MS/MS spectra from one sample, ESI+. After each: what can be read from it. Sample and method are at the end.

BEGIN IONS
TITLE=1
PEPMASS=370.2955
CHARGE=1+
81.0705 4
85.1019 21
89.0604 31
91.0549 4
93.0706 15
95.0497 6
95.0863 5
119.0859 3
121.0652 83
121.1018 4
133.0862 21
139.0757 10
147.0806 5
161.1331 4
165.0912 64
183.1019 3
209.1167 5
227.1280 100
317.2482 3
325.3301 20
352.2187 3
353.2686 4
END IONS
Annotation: Ion C21H40NO4+, likely [M+NH4]+ of C21H36O4; structure open. Class: Phenol ethers. Estimated probability 0.97. tR 10.7 min.
Structure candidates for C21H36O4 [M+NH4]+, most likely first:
  CCCCCCC(C)(C)c1ccc(OCCOCCOCCO)cc1: 29%
  something else: 71%
Peaks:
  85.1019 C6H13+
  91.0549 C7H7+
  93.0706 C7H9+
  95.0497 C6H7O+
  95.0863 C7H11+
  121.0652 C8H9O+
  139.0757 C8H11O2+
  147.0806 C10H11O+
  165.0912 C10H13O2+
  227.1280 C12H19O4+ (C9H21N lost)

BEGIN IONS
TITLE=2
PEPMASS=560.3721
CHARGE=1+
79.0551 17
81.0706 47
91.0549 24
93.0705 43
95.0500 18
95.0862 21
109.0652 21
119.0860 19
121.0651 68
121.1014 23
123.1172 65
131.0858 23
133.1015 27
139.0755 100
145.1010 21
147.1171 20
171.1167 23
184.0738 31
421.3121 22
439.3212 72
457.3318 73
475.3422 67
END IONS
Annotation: [M+H]+ of LPC 21:3, C29H54NO7P (rule-based lipid annotation). The chain is known only by its carbons and double bonds. tR 10.7 min.
Peaks:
  79.0551 C6H7+
  81.0706 C6H9+
  91.0549 C7H7+
  93.0705 C7H9+
  95.0500 C6H7O+
  95.0862 C7H11+
  109.0652 C7H9O+
  119.0860 C9H11+
  121.0651 C8H9O+
  121.1014 C9H13+
  123.1172 C9H15+
  131.0858 C10H11+
  133.1015 C10H13+
  139.0755 C8H11O2+
  145.1010 C11H13+
  147.1171 C11H15+
  171.1167 C13H15+
  184.0738 C5H15NO4P+
  439.3212 C22H48O6P+ (C7H7NO lost)

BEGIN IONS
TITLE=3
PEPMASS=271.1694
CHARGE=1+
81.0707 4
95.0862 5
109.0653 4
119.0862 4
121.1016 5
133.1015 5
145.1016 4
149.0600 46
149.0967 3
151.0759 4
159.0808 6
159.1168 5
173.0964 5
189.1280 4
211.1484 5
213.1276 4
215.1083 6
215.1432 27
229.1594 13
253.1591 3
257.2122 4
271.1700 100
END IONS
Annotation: The ion is C18H23O2+. Estimated probability 0.99. tR 10.7 min.
Peaks:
  81.0707 C6H9+ (C12H14O2 lost)
  95.0862 C7H11+ (C11H12O2 lost)
  109.0653 C7H9O+ (C11H14O lost)
  119.0862 C9H11+ (C9H12O2 lost)
  121.1016 C9H13+ (C9H10O2 lost)
  133.1015 C10H13+ (C8H10O2 lost)
  145.1016 C11H13+ (C7H10O2 lost)
  149.0600 C9H9O2+ (C9H14 lost)
  149.0967 C10H13O+ (C8H10O lost)
  151.0759 C9H11O2+ (C9H12 lost)
  159.0808 C11H11O+ (C7H12O lost)
  159.1168 C12H15+ (C6H8O2 lost)
  173.0964 C12H13O+ (C6H10O lost)
  189.1280 C13H17O+ (C5H6O lost)
  211.1484 C16H19+ (C2H4O2 lost)
  213.1276 C15H17O+ (C3H6O lost)
  215.1083 C14H15O2+ (C4H8 lost)
  215.1432 C15H19O+ (C3H4O lost)
  229.1594 C16H21O+ (C2H2O lost)
  253.1591 C18H21O+ (H2O lost)
  271.1700 C18H23O2+ precursor

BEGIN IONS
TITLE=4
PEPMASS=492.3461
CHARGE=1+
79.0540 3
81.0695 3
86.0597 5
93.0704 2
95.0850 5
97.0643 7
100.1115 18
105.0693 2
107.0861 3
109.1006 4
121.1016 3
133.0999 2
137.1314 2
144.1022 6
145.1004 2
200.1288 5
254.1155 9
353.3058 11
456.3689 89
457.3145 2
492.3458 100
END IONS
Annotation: Not annotated. tR 10.7 min.

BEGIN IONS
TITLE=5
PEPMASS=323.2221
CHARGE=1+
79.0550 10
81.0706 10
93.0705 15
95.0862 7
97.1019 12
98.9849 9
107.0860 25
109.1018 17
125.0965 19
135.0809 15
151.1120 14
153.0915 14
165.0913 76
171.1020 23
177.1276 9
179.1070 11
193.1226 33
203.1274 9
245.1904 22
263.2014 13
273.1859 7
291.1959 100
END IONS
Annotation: Ion C19H31O4+, likely [M+H]+ of C19H30O4; structure open. Estimated probability 0.97. tR 10.8 min.
Peaks:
  79.0550 C6H7+
  81.0706 C6H9+
  93.0705 C7H9+
  95.0862 C7H11+
  97.1019 C7H13+
  107.0860 C8H11+
  109.1018 C8H13+
  125.0965 C8H13O+ (C11H18O3 lost)
  135.0809 C9H11O+ (C10H20O3 lost)
  151.1120 C10H15O+ (C9H16O3 lost)
  153.0915 C9H13O2+ (C10H18O2 lost)
  165.0913 C10H13O2+ (C9H18O2 lost)
  171.1020 C9H15O3+ (C10H16O lost)
  177.1276 C12H17O+ (C7H14O3 lost)
  179.1070 C11H15O2+ (C8H16O2 lost)
  193.1226 C12H17O2+ (C7H14O2 lost)
  245.1904 C17H25O+ (C2H6O3 lost)
  263.2014 C17H27O2+ (C2H4O2 lost)
  273.1859 C18H25O2+ (CH6O2 lost)
  291.1959 C18H27O3+ (CH4O lost)

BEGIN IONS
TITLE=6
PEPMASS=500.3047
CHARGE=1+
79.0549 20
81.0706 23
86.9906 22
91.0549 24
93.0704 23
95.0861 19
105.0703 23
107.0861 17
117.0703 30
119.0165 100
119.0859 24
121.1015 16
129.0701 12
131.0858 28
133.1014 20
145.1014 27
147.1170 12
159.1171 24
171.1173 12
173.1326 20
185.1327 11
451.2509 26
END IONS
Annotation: Ion C26H46NO6S+, likely [M+NH4]+ of C26H42O6S; structure open. Estimated probability 0.92. tR 10.8 min.
Peaks:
  79.0549 C6H7+
  81.0706 C6H9+
  86.9906 C3H3OS+
  91.0549 C7H7+
  93.0704 C7H9+
  95.0861 C7H11+
  105.0703 C8H9+
  107.0861 C8H11+
  117.0703 C9H9+
  119.0165 C4H7O2S+
  119.0859 C9H11+
  121.1015 C9H13+
  129.0701 C10H9+
  131.0858 C10H11+
  133.1014 C10H13+
  145.1014 C11H13+
  147.1170 C11H15+
  159.1171 C12H15+
  171.1173 C13H15+
  173.1326 C13H17+
  185.1327 C14H17+

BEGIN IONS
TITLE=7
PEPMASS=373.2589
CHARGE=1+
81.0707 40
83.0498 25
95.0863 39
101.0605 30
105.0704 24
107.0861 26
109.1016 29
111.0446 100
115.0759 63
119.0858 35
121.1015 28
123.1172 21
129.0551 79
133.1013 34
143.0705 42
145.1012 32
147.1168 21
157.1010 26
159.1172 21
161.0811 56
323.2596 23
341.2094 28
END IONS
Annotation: Ion C20H37O6+, likely [M+H]+ of C20H36O6; structure open. Estimated probability 0.94. tR 10.8 min.
Peaks:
  81.0707 C6H9+
  83.0498 C5H7O+
  95.0863 C7H11+
  101.0605 C5H9O2+
  105.0704 C8H9+
  107.0861 C8H11+
  109.1016 C8H13+
  111.0446 C6H7O2+
  115.0759 C6H11O2+
  119.0858 C9H11+
  121.1015 C9H13+
  123.1172 C9H15+
  129.0551 C6H9O3+
  133.1013 C10H13+
  143.0705 C7H11O3+
  145.1012 C11H13+
  147.1168 C11H15+
  157.1010 C12H13+
  159.1172 C12H15+
  161.0811 C7H13O4+

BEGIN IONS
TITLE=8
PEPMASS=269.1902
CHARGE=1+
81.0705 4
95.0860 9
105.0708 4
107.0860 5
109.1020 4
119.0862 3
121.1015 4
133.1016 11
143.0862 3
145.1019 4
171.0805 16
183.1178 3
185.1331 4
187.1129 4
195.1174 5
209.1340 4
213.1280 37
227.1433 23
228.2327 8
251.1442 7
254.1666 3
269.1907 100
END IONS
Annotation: The ion is C19H25O+. Estimated probability 1.00. tR 10.8 min.
Peaks:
  81.0705 C6H9+ (C13H16O lost)
  95.0860 C7H11+ (C12H14O lost)
  105.0708 C8H9+ (C11H16O lost)
  107.0860 C8H11+ (C11H14O lost)
  109.1020 C8H13+ (C11H12O lost)
  119.0862 C9H11+ (C10H14O lost)
  121.1015 C9H13+ (C10H12O lost)
  133.1016 C10H13+ (C9H12O lost)
  143.0862 C11H11+ (C8H14O lost)
  145.1019 C11H13+ (C8H12O lost)
  171.0805 C12H11O+ (C7H14 lost)
  183.1178 C14H15+ (C5H10O lost)
  185.1331 C14H17+ (C5H8O lost)
  187.1129 C13H15O+ (C6H10 lost)
  195.1174 C15H15+ (C4H10O lost)
  209.1340 C16H17+ (C3H8O lost)
  213.1280 C15H17O+ (C4H8 lost)
  227.1433 C16H19O+ (C3H6 lost)
  269.1907 C19H25O+ precursor

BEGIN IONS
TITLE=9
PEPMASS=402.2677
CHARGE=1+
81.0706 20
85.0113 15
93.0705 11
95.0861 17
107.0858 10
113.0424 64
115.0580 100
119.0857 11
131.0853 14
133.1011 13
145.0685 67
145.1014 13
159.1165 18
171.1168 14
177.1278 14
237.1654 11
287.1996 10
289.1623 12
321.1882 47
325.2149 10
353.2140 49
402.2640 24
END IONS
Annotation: Ion C21H40NO4S+, likely [M+NH4]+ of C21H36O4S; structure open. Estimated probability 0.92. tR 10.8 min.
Peaks:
  81.0706 C6H9+
  85.0113 C4H5S+
  93.0705 C7H9+
  95.0861 C7H11+
  107.0858 C8H11+
  113.0424 C6H9S+
  115.0580 C6H11S+
  119.0857 C9H11+
  131.0853 C10H11+
  133.1011 C10H13+
  145.0685 C7H13OS+
  145.1014 C11H13+
  171.1168 C13H15+
  177.1278 C12H17O+
  237.1654 C18H21+ (C3H19NO4S lost)

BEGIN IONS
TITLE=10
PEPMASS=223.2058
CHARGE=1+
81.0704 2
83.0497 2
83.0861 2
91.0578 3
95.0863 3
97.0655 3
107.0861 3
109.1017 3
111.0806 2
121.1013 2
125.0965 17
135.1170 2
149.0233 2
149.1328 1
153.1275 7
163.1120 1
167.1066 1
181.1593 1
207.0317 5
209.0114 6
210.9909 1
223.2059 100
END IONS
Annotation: Ion C15H27O+, likely [M+H]+ of C15H26O; structure open. Estimated probability 0.95. tR 10.9 min.
Peaks:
  81.0704 C6H9+ (C9H18O lost)
  83.0497 C5H7O+ (C10H20 lost)
  83.0861 C6H11+ (C9H16O lost)
  95.0863 C7H11+ (C8H16O lost)
  97.0655 C6H9O+ (C9H18 lost)
  107.0861 C8H11+ (C7H16O lost)
  109.1017 C8H13+ (C7H14O lost)
  111.0806 C7H11O+ (C8H16 lost)
  121.1013 C9H13+ (C6H14O lost)
  125.0965 C8H13O+ (C7H14 lost)
  135.1170 C10H15+ (C5H12O lost)
  149.1328 C11H17+ (C4H10O lost)
  153.1275 C10H17O+ (C5H10 lost)
  181.1593 C12H21O+ (C3H6 lost)
  223.2059 C15H27O+ precursor

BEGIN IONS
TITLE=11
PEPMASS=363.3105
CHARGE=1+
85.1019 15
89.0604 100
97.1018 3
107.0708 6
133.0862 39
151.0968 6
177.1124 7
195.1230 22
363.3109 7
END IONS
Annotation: The ion is C20H43O5+. Estimated probability 1.00. tR 10.9 min.
Peaks:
  85.1019 C6H13+
  107.0708 C4H11O3+
  151.0968 C6H15O4+
  195.1230 C8H19O5+ (C12H24 lost)
  363.3109 C20H43O5+ precursor

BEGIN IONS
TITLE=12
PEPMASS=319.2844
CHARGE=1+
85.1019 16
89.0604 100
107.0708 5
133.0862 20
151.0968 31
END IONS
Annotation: Neutral formula C18H38O4 ([M+H]+); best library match Triethylene Glycol Monododecyl Ether, SMILES CCCCCCCCCCCCOCCOCCOCCO. Chain isomers are possible. tR 10.9 min.
Peaks:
  85.1019 C6H13+
  107.0708 C4H11O3+
  151.0968 C6H15O4+ (C12H24 lost)

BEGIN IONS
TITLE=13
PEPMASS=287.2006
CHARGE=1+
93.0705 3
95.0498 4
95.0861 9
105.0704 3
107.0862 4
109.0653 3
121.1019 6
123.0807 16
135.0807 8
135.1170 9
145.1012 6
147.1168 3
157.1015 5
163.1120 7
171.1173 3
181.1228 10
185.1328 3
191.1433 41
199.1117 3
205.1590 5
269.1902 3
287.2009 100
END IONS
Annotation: The ion is C19H27O2+. Estimated probability 1.00. tR 10.9 min.
Peaks:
  93.0705 C7H9+ (C12H18O2 lost)
  95.0498 C6H7O+ (C13H20O lost)
  95.0861 C7H11+ (C12H16O2 lost)
  105.0704 C8H9+ (C11H18O2 lost)
  107.0862 C8H11+ (C11H16O2 lost)
  109.0653 C7H9O+ (C12H18O lost)
  121.1019 C9H13+ (C10H14O2 lost)
  123.0807 C8H11O+ (C11H16O lost)
  135.0807 C9H11O+ (C10H16O lost)
  135.1170 C10H15+ (C9H12O2 lost)
  145.1012 C11H13+ (C8H14O2 lost)
  147.1168 C11H15+ (C8H12O2 lost)
  157.1015 C12H13+ (C7H14O2 lost)
  163.1120 C11H15O+ (C8H12O lost)
  171.1173 C13H15+ (C6H12O2 lost)
  181.1228 C11H17O2+ (C8H10 lost)
  185.1328 C14H17+ (C5H10O2 lost)
  191.1433 C13H19O+ (C6H8O lost)
  199.1117 C14H15O+ (C5H12O lost)
  205.1590 C14H21O+ (C5H6O lost)
  287.2009 C19H27O2+ precursor

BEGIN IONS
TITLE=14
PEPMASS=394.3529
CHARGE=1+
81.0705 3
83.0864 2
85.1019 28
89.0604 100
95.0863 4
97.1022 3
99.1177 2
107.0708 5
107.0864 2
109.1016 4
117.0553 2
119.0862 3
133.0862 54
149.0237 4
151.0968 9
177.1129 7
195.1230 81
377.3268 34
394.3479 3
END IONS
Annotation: Ion C21H48NO5+, likely [M+NH4]+ of C21H44O5; structure open. Estimated probability 0.94. tR 10.9 min.
Structure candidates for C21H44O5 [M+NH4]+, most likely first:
  2-[2-[2-(2-tridecoxyethoxy)ethoxy]ethoxy]ethanol, CCCCCCCCCCCCCOCCOCCOCCOCCO: 13%
  2-[2-[2-(2-tridecan-7-yloxyethoxy)ethoxy]ethoxy]ethanol, CCCCCCC(CCCCCC)OCCOCCOCCOCCO: 6%
  CCCCCCCCCCCC(C)OCCOCCOCCOCCO (in silico): 4%
  something else: 77%
Peaks:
  85.1019 C6H13+
  95.0863 C7H11+
  107.0708 C4H11O3+
  151.0968 C6H15O4+
  195.1230 C8H19O5+ (C13H29N lost)
  377.3268 C21H45O5+ (NH3 lost)

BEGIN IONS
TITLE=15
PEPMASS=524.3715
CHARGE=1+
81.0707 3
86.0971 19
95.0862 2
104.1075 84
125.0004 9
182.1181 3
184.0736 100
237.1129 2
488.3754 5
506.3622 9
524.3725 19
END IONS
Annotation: Level 3: LPC 18:0 | C26H54NO7P | [M+H]+. Branching and the place of the chain on the backbone are not determined. tR 10.9 min.
Peaks:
  86.0971 C5H12N+
  104.1075 C5H14NO+
  125.0004 C2H6O4P+
  184.0736 C5H15NO4P+
  506.3622 C26H53NO6P+ (H2O lost)
  524.3725 C26H55NO7P+ precursor

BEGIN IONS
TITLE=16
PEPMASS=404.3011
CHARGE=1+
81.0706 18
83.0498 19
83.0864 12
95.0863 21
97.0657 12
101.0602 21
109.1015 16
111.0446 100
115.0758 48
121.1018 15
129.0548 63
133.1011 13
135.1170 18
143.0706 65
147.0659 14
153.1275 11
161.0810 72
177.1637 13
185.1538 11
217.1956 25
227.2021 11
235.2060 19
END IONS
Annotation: Ion C21H42NO6+, likely [M+NH4]+ of C21H38O6; structure open. Estimated probability 0.97. tR 10.9 min.
Peaks:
  81.0706 C6H9+
  83.0498 C5H7O+
  83.0864 C6H11+
  95.0863 C7H11+
  97.0657 C6H9O+
  101.0602 C5H9O2+
  109.1015 C8H13+
  111.0446 C6H7O2+
  115.0758 C6H11O2+
  121.1018 C9H13+
  129.0548 C6H9O3+
  133.1011 C10H13+
  135.1170 C10H15+
  143.0706 C7H11O3+
  147.0659 C6H11O4+
  153.1275 C10H17O+
  161.0810 C7H13O4+
  177.1637 C13H21+
  185.1538 C11H21O2+
  217.1956 C16H25+ (C5H17NO6 lost)
  227.2021 C14H27O2+ (C7H15NO4 lost)

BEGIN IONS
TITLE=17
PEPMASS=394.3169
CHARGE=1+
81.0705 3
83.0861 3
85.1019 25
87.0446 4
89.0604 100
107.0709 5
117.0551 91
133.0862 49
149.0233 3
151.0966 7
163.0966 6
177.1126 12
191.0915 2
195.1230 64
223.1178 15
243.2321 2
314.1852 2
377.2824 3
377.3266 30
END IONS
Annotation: Ion C20H44NO6+, likely [M+NH4]+ of C20H40O6; structure open. Estimated probability 0.98. tR 11.0 min.
Structure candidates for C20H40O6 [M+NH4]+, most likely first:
  CCCCCCCCCCCOCCOCCOCCOCC(=O)OC (in silico): 12%
  something else: 88%
Peaks:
  85.1019 C6H13+
  89.0604 C4H9O2+
  107.0709 C4H11O3+
  117.0551 C5H9O3+
  133.0862 C6H13O3+
  151.0966 C6H15O4+
  163.0966 C7H15O4+
  177.1126 C8H17O4+
  195.1230 C8H19O5+ (C12H25NO lost)
  223.1178 C9H19O6+ (C11H25N lost)

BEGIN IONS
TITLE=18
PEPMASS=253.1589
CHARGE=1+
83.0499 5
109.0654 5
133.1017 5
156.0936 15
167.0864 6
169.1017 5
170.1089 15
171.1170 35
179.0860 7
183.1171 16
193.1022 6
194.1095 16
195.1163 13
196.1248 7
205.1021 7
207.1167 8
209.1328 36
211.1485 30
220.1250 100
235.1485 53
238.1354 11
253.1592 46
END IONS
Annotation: The ion is C18H21O+. Estimated probability 0.99. tR 11.0 min.
Peaks:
  83.0499 C5H7O+ (C13H14 lost)
  109.0654 C7H9O+ (C11H12 lost)
  133.1017 C10H13+ (C8H8O lost)
  156.0936 C12H12+•
  167.0864 C13H11+ (C5H10O lost)
  169.1017 C13H13+ (C5H8O lost)
  170.1089 C13H14+•
  171.1170 C13H15+ (C5H6O lost)
  179.0860 C14H11+ (C4H10O lost)
  183.1171 C14H15+ (C4H6O lost)
  193.1022 C15H13+ (C3H8O lost)
  194.1095 C15H14+•
  205.1021 C16H13+ (C2H8O lost)
  209.1328 C16H17+ (C2H4O lost)
  211.1485 C16H19+ (C2H2O lost)
  220.1250 C17H16+•
  235.1485 C18H19+ (H2O lost)
  238.1354 C17H18O+•
  253.1592 C18H21O+ precursor

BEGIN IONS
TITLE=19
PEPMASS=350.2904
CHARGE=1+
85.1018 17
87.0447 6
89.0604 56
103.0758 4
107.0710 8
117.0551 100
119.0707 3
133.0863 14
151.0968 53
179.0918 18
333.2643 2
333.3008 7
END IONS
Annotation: Ion C18H40NO5+, likely [M+NH4]+ of C18H36O5; structure open. Estimated probability 0.97. tR 11.0 min.
Structure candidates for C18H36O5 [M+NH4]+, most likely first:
  CCCCCCCCCCCOCCOCCOCC(=O)OC (in silico): 8%
  CCCCCCCCCCCOCCOCCOCCOC=O (in silico): 4%
  something else: 88%
Peaks:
  85.1018 C6H13+
  87.0447 C4H7O2+
  103.0758 C5H11O2+
  107.0710 C4H11O3+
  117.0551 C5H9O3+
  151.0968 C6H15O4+ (C12H25NO lost)
  179.0918 C7H15O5+ (C11H25N lost)

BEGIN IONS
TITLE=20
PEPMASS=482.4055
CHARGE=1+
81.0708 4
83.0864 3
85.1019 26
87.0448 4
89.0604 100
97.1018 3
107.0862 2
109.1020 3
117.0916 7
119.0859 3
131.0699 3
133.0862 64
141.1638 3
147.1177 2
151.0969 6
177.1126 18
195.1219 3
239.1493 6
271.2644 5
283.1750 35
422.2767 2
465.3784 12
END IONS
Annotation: Ion C25H56NO7+, likely [M+NH4]+ of C25H52O7; structure open. Estimated probability 0.97. tR 11.0 min.
Structure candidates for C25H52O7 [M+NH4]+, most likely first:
  CCCCCCCCCCCCCOCCOCCOCCOCCOCCOCCO: 30%
  CC(C)CCCCCCCCCCOCCOCCOCCOCCOCCOCCO: 9%
  something else: 61%
Peaks:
  85.1019 C6H13+
  117.0916 C6H13O2+
  151.0969 C6H15O4+
  239.1493 C10H23O6+

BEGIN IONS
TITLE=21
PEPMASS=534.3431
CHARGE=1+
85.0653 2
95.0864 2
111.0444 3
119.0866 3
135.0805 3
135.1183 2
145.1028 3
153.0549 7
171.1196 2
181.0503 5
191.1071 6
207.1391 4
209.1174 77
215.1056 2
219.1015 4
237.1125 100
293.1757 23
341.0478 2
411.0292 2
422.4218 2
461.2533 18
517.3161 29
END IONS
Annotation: Ion C30H48NO7+, likely [M+NH4]+ of C30H44O7; structure open. Estimated probability 0.93. tR 11.0 min.
Peaks:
  153.0549 C8H9O3+
  181.0503 C9H9O4+
  191.1071 C12H15O2+
  207.1391 C13H19O2+
  209.1174 C12H17O3+
  237.1125 C13H17O4+
  293.1757 C17H25O4+

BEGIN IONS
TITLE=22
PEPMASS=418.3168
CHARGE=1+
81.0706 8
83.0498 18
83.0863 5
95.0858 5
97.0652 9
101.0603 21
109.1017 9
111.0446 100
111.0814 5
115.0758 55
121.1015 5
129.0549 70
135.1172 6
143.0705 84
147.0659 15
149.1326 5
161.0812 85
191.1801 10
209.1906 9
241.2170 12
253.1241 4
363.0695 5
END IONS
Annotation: Ion C22H44NO6+, likely [M+NH4]+ of C22H40O6; structure open. Class: Fatty Acyls. Estimated probability 1.00. tR 11.1 min.
Peaks:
  81.0706 C6H9+
  83.0498 C5H7O+
  83.0863 C6H11+
  95.0858 C7H11+
  97.0652 C6H9O+
  101.0603 C5H9O2+
  109.1017 C8H13+
  111.0446 C6H7O2+
  111.0814 C7H11O+
  115.0758 C6H11O2+
  121.1015 C9H13+
  129.0549 C6H9O3+
  135.1172 C10H15+
  143.0705 C7H11O3+
  147.0659 C6H11O4+
  149.1326 C11H17+
  161.0812 C7H13O4+
  191.1801 C14H23+
  209.1906 C14H25O+
  241.2170 C15H29O2+ (C7H15NO4 lost)

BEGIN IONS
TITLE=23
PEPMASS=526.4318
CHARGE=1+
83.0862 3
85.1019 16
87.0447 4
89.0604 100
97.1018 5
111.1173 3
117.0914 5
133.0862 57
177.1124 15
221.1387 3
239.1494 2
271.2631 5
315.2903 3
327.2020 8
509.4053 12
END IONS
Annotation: Ion C27H60NO8+, likely [M+NH4]+ of C27H56O8; structure open. Class: Organooxygen compounds. Estimated probability 0.96. tR 11.1 min.
Structure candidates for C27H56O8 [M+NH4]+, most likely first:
  CCCCCCCCCCCCCOCCOCCOCCOCCOCCOCCOCCO: 19%
  CCCCCCCCCCCC(C)OCCOCCOCCOCCOCCOCCOCCO (in silico): 10%
  something else: 71%
Peaks:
  85.1019 C6H13+
  87.0447 C4H7O2+
  97.1018 C7H13+
  117.0914 C6H13O2+
  327.2020 C14H31O8+ (C13H29N lost)

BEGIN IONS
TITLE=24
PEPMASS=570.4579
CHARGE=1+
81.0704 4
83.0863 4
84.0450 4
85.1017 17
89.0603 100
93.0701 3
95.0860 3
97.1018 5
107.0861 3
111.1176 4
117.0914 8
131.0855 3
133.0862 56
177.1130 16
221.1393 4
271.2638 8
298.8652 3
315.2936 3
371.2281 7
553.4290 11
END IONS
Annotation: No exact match. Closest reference: Polidocanol, CCCCCCCCCCCCOCCOCCOCCOCCOCCOCCOCCOCCOCCO ([M+NH4]+ 600.4681), shifted by -30.0106 (-CH2O). 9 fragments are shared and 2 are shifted. So [M+NH4]+ of C29H60O9. The link is tentative. tR 11.1 min.
Peaks:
  83.0863 C6H11+
  85.1017 C6H13+
  89.0603 C4H9O2+
  97.1018 C7H13+
  111.1176 C8H15+
  117.0914 C6H13O2+
  133.0862 C6H13O3+
  177.1130 C8H17O4+
  221.1393 C10H21O5+
  271.2638 C17H35O2+
  371.2281 C16H35O9+ (C13H29N lost)

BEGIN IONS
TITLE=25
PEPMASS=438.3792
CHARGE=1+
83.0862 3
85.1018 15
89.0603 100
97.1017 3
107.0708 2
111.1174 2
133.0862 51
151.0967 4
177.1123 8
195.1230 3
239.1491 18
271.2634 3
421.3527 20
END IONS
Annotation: Ion C23H52NO6+, likely [M+NH4]+ of C23H48O6; structure open. Class: Organooxygen compounds. Estimated probability 0.99. tR 11.1 min.
Structure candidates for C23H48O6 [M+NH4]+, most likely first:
  2-[2-[2-[2-(2-tridecoxyethoxy)ethoxy]ethoxy]ethoxy]ethanol, CCCCCCCCCCCCCOCCOCCOCCOCCOCCO: 30%
  something else: 70%
Peaks:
  85.1018 C6H13+
  151.0967 C6H15O4+
  239.1491 C10H23O6+ (C13H29N lost)

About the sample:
Source given for the study: environmental samples
Instrument: Q Exactive
Extract: solid-phase extraction, PPL cartridge
Setting: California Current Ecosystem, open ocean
Material: seawater dissolved organic matter
Study: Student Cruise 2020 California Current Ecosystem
